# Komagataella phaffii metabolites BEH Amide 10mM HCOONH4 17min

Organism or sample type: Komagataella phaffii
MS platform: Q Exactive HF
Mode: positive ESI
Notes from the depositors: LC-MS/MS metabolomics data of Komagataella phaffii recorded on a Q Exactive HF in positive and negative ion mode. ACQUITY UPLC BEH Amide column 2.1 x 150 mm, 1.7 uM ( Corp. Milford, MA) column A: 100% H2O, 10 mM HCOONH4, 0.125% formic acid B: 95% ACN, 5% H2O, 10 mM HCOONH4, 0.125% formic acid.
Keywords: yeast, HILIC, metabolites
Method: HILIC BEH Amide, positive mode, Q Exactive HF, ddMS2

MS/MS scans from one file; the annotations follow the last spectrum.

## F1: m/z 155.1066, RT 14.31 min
145.0213 (7), 127.0753 (10, C7H11O2+ (C2H4 lost)), 127.0158 (7), 109.1012 (43, C8H13+ (CH2O2 lost)), 98.9841 (77), 95.0855 (10, C7H11+ (C2H4O2 lost)), 92.0621 (7), 92.0170 (7), 83.0855 (8, C6H11+ (C3H4O2 lost)), 81.0700 (17, C6H9+ (C3H6O2 lost)), 71.0493 (7, C4H7O+ (C5H8O lost)), 67.0543 (100, C5H7+ (C4H8O2 lost)), 62.0803 (6), 57.9362 (7), 55.0545 (12, C4H7+ (C5H8O2 lost))
## F2: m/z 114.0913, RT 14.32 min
114.0914 (100, precursor), 106.0771 (2), 97.0648 (4, C6H9O+ (NH3 lost)), 96.0808 (9, C6H10N+ (H2O lost)), 86.0966 (2, C5H12N+ (CO lost)), 86.0712 (3), 79.0543 (13, C6H7+ (H2O + NH3 lost)), 72.0807 (3, C4H10N+ (C2H2O lost)), 69.0699 (11, C5H9+ (CH3NO lost)), 68.0495 (3, C4H6N+ (C2H6O lost))
## F3: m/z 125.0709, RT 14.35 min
125.0710 (100, precursor), 107.0605 (6, C6H7N2+ (H2O lost)), 84.0444 (72, C4H6NO+ (C2H3N lost)), 83.0605 (4, C4H7N2+ (C2H2O lost)), 79.0996 (3), 53.0003 (3)
## F4: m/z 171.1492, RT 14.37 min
171.1491 (100, precursor), 136.0842 (8), 135.0805 (5), 125.0962 (5, C8H13O+ (CH6N2 lost)), 120.0542 (5), 109.1012 (10, C8H13+ (CH6N2O lost)), 108.9111 (5), 107.0857 (9, C8H11+ (CH8N2O lost)), 101.0597 (26), 100.1122 (13, C6H14N+ (C3H5NO lost)), 93.0698 (7, C7H9+ (C2H10N2O lost)), 89.0709 (95, C3H9N2O+ (C6H10 lost)), 83.0855 (13, C6H11+ (C3H8N2O lost)), 73.0284 (75), 72.0445 (47, C3H6NO+ (C6H13N lost)), 71.0493 (5, C4H7O+ (C5H12N2 lost)), 69.0701 (6, C5H9+ (C4H10N2O lost)), 67.9488 (5), 64.8827 (5), 57.9610 (5), 57.0701 (69, C4H9+ (C5H10N2O lost)), 57.0336 (10, C3H5O+ (C6H14N2 lost)), 55.0545 (7, C4H7+ (C5H12N2O lost))
## F5: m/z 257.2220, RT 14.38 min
251.1991 (6), 171.0869 (5), 159.1492 (28, C8H19N2O+ (C6H10O lost)), 143.8150 (7), 142.1227 (100, C8H16NO+ (C6H13NO lost)), 141.1387 (21, C8H17N2+ (C6H12O2 lost))
## F6: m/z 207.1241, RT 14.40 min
207.1245 (14, precursor), 166.0976 (12, C8H12N3O+ (C2H3N lost)), 165.1136 (100, C8H13N4+ (C2H2O lost)), 148.0868 (11, C8H10N3+ (C2H5NO lost)), 124.0869 (17, C6H10N3+ (C4H5NO lost)), 89.0598 (12), 83.0603 (9, C4H7N2+ (C6H8N2O lost)), 73.0649 (17, C4H9O+ (C6H6N4 lost)), 59.0493 (5, C3H7O+ (C7H8N4 lost))
## F7: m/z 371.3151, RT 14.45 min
147.0652 (52, C6H11O4+), 129.0546 (100, C6H9O3+), 111.0441 (62, C6H7O2+), 101.0597 (47, C5H9O2+), 83.0491 (4, C5H7O+), 71.0856 (23, C5H11+), 57.0701 (17, C4H9+)
## F8: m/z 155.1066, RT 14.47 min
127.0751 (13, C7H11O2+ (C2H4 lost)), 109.1013 (34, C8H13+ (CH2O2 lost)), 98.9842 (57), 95.0854 (7, C7H11+ (C2H4O2 lost)), 91.0542 (6, C7H7+ (C2H8O2 lost)), 88.0491 (5), 85.0645 (5, C5H9O+ (C4H6O lost)), 83.0855 (9, C6H11+ (C3H4O2 lost)), 81.0698 (12, C6H9+ (C3H6O2 lost)), 73.0497 (4), 67.0543 (100, C5H7+ (C4H8O2 lost)), 66.8888 (5), 55.0544 (10, C4H7+ (C5H8O2 lost))
## F9: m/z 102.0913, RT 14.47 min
102.0914 (15, precursor), 74.0964 (100, C4H12N+ (CO lost)), 74.0601 (6, C3H8NO+ (C2H4 lost)), 72.0808 (15, C4H10N+ (CH2O lost)), 58.0653 (40, C3H8N+ (C2H4O lost))
## F10: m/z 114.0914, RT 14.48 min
114.0914 (100, precursor), 97.0648 (4, C6H9O+ (NH3 lost)), 96.0807 (9, C6H10N+ (H2O lost)), 86.0965 (1, C5H12N+ (CO lost)), 86.0713 (3), 81.0986 (1), 81.0713 (1), 79.0543 (13, C6H7+ (H2O + NH3 lost)), 72.0809 (3, C4H10N+ (C2H2O lost)), 70.9828 (1), 69.0700 (9, C5H9+ (CH3NO lost)), 68.0496 (2, C4H6N+ (C2H6O lost)), 55.9177 (1), 55.0544 (1, C4H7+ (C2H5NO lost))
## F11: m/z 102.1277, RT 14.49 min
102.1277 (100, precursor), 74.0964 (26, C4H12N+ (C2H4 lost)), 74.0599 (2), 72.0808 (5, C4H10N+ (C2H6 lost)), 58.0653 (12, C3H8N+ (C3H8 lost))
## F12: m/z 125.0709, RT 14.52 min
125.0711 (100, precursor), 113.8881 (4), 110.9960 (4), 103.0831 (4), 84.0445 (68, C4H6NO+ (C2H3N lost)), 58.9088 (4)
## F13: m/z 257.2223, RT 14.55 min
240.1961 (4, C14H26NO2+ (NH3 lost)), 159.1493 (22, C8H19N2O+ (C6H10O lost)), 142.1227 (100, C8H16NO+ (C6H13NO lost)), 141.1385 (13, C8H17N2+ (C6H12O2 lost)), 90.0185 (5), 89.0599 (4)
## F14: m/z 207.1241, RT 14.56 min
207.1243 (12, precursor), 166.0977 (12, C8H12N3O+ (C2H3N lost)), 165.1136 (100, C8H13N4+ (C2H2O lost)), 148.0867 (12, C8H10N3+ (C2H5NO lost)), 124.0868 (16, C6H10N3+ (C4H5NO lost)), 89.0597 (15), 83.0602 (10, C4H7N2+ (C6H8N2O lost)), 73.0648 (15, C4H9O+ (C6H6N4 lost)), 59.0493 (7, C3H7O+ (C7H8N4 lost))
## F15: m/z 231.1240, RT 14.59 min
231.1239 (100, precursor), 226.0841 (3), 222.1741 (3), 193.9336 (4), 189.1136 (3, C10H13N4+ (C2H2O lost)), 185.0221 (4), 149.0712 (6, C8H9N2O+ (C4H6N2 lost)), 148.0865 (11, C8H10N3+ (C4H5NO lost)), 107.0602 (11, C6H7N2+ (C6H8N2O lost)), 103.0977 (3), 82.0651 (5, C5H8N+ (C7H7N3O lost)), 59.0494 (4, C3H7O+ (C9H8N4 lost))
## F16: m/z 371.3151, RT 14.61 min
147.0652 (57, C6H11O4+), 129.0546 (100, C6H9O3+), 111.0440 (64, C6H7O2+), 101.0597 (54, C5H9O2+), 83.0491 (5, C5H7O+), 71.0856 (25, C5H11+), 57.0701 (17, C4H9+), 55.0544 (4, C4H7+)
## F17: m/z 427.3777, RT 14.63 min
385.3539 (5), 333.1155 (5), 328.9044 (5), 222.8602 (4), 203.1277 (100, C10H19O4+), 185.1172 (9, C10H17O3+), 157.1225 (8, C9H17O2+), 149.0960 (5, C10H13O+), 139.1117 (56, C9H15O+), 121.1011 (25, C9H13+), 116.1136 (5), 114.0401 (5), 97.1011 (6, C7H13+), 95.0857 (7, C7H11+), 81.0699 (7, C6H9+), 71.0855 (22, C5H11+), 57.9008 (5), 57.0700 (16, C4H9+)
## F18: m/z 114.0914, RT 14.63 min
114.0914 (100, precursor), 97.0648 (4, C6H9O+ (NH3 lost)), 96.0808 (8, C6H10N+ (H2O lost)), 86.0964 (1, C5H12N+ (CO lost)), 86.0713 (2), 79.0542 (16, C6H7+ (H2O + NH3 lost)), 72.0808 (3, C4H10N+ (C2H2O lost)), 69.0700 (9, C5H9+ (CH3NO lost)), 68.0497 (2, C4H6N+ (C2H6O lost))
## F19: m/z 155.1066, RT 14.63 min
127.0753 (12, C7H11O2+ (C2H4 lost)), 111.0806 (5, C7H11O+ (C2H4O lost)), 109.1012 (31, C8H13+ (CH2O2 lost)), 108.0941 (4), 98.9842 (58), 95.0856 (9, C7H11+ (C2H4O2 lost)), 93.0698 (4, C7H9+ (C2H6O2 lost)), 91.0543 (6, C7H7+ (C2H8O2 lost)), 83.0856 (11, C6H11+ (C3H4O2 lost)), 81.0699 (16, C6H9+ (C3H6O2 lost)), 71.0491 (4, C4H7O+ (C5H8O lost)), 67.0543 (100, C5H7+ (C4H8O2 lost)), 55.0544 (8, C4H7+ (C5H8O2 lost))
## F20: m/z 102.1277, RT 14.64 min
102.1277 (100, precursor), 74.0964 (29, C4H12N+ (C2H4 lost)), 74.0600 (1), 72.0807 (6, C4H10N+ (C2H6 lost)), 58.0653 (11, C3H8N+ (C3H8 lost))
## F21: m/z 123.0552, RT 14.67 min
123.0553 (100, precursor), 96.0446 (8, C5H6NO+ (HCN lost)), 82.0650 (9), 81.0700 (20), 80.0494 (27, C5H6N+ (HNCO lost)), 67.0543 (7, C5H7+ (CN2O lost))
## F22: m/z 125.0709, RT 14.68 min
125.0710 (100, precursor), 107.0601 (6, C6H7N2+ (H2O lost)), 84.0444 (79, C4H6NO+ (C2H3N lost)), 79.0542 (5)

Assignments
F1 (155.1066): C9H15O2+; most likely C9H14O2 as [M+H]+. No structure assigned.
F2 (114.0913): C6H12NO+; most likely C6H11NO as [M+H]+. No structure assigned.
Chance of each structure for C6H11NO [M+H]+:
Caprolactam, OC1=NCCCCC1 0.36
something else 0.64
F3 (125.0709): Composition C6H9N2O+; not identified further.
F4 (171.1492): C9H19N2O+; most likely C9H18N2O as [M+H]+. No structure assigned.
Chance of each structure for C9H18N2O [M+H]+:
3-Cyclohexyl-1,1-dimethylurea, CN(C)C(=O)NC1CCCCC1 0.15
something else 0.85
F5 (257.2220): C14H29N2O2+; most likely C14H28N2O2 as [M+H]+. No structure assigned.
Chance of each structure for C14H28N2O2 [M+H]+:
N-[2-(hexanoylamino)ethyl]hexanamide, CCCCCC(=O)NCCNC(=O)CCCCC 0.25
2-ethyl-N-[2-(2-ethylbutanoylamino)ethyl]butanamide, CCC(CC)C(=O)NCCNC(=O)C(CC)CC 0.06
something else 0.69
F6 (207.1241): Composition C10H15N4O+; not identified further.
F7 (371.3151): Putatively Di(2-ethylhexyl) adipate (C22H42O4, [M+H]+): CCCCC(CC)COC(=O)CCCCC(=O)OCC(CC)CCCC
F8 (155.1066): C9H15O2+; most likely C9H14O2 as [M+H]+. No structure assigned.
F9 (102.0913): Composition C5H12NO+; not identified further.
F10 (114.0914): Composition C6H12NO+; not identified further.
F11 (102.1277): C6H16N+; most likely C6H15N as [M+H]+. No structure assigned.
Chance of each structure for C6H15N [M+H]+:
Triethylamine, CCN(CC)CC 0.45
something else 0.55
F12 (125.0709): Composition C6H9N2O+; not identified further.
F13 (257.2223): C14H29N2O2+; most likely C14H28N2O2 as [M+H]+. No structure assigned.
Chance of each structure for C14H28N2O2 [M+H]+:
N-[2-(hexanoylamino)ethyl]hexanamide, CCCCCC(=O)NCCNC(=O)CCCCC 0.24
2-ethyl-N-[2-(2-ethylbutanoylamino)ethyl]butanamide, CCC(CC)C(=O)NCCNC(=O)C(CC)CC 0.06
something else 0.70
F14 (207.1241): Composition C10H15N4O+; not identified further.
F15 (231.1240): Tentative composition C12H15N4O+.
Chance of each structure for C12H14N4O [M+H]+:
CC(=O)c1cnn(-c2cc(C)nc(C)n2)c1C 0.12
something else 0.88
F16 (371.3151): Level 2: Di(2-ethylhexyl) adipate | C22H42O4 | [M+H]+ | C(CCC)C(CC)COC(=O)CCCCC(=O)OCC(CC)CCCC
F17 (427.3777): C26H51O4+; most likely C26H50O4 as [M+H]+. No structure assigned.
Chance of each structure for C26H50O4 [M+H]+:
bis (2ethylhexyl) sebacate, CCCCC(CC)COC(=O)CCCCCCCCC(=O)OCC(CC)CCCC 0.11
Dioctyl sebacate, CCCCCCCCOC(=O)CCCCCCCCC(=O)OCCCCCCCC 0.08
something else 0.81
F18 (114.0914): Composition C6H12NO+; not identified further.
F19 (155.1066): C9H15O2+; most likely C9H14O2 as [M+H]+. No structure assigned.
F20 (102.1277): C6H16N+; most likely C6H15N as [M+H]+. No structure assigned.
Chance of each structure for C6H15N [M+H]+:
Triethylamine, CCN(CC)CC 0.45
something else 0.55
F21 (123.0552): C6H7N2O+; most likely C6H6N2O as [M+H]+. No structure assigned.
Chance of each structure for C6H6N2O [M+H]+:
Nicotinamide, NC(=O)c1cccnc1 0.30
Isonicotinamide, NC(=O)c1ccncc1 0.30
4H-pyrrolo[1,2-e][1,2,5]oxadiazine, C1=NOc2cccn2C1 0.03
something else 0.37
F22 (125.0709): Composition C6H9N2O+; not identified further.
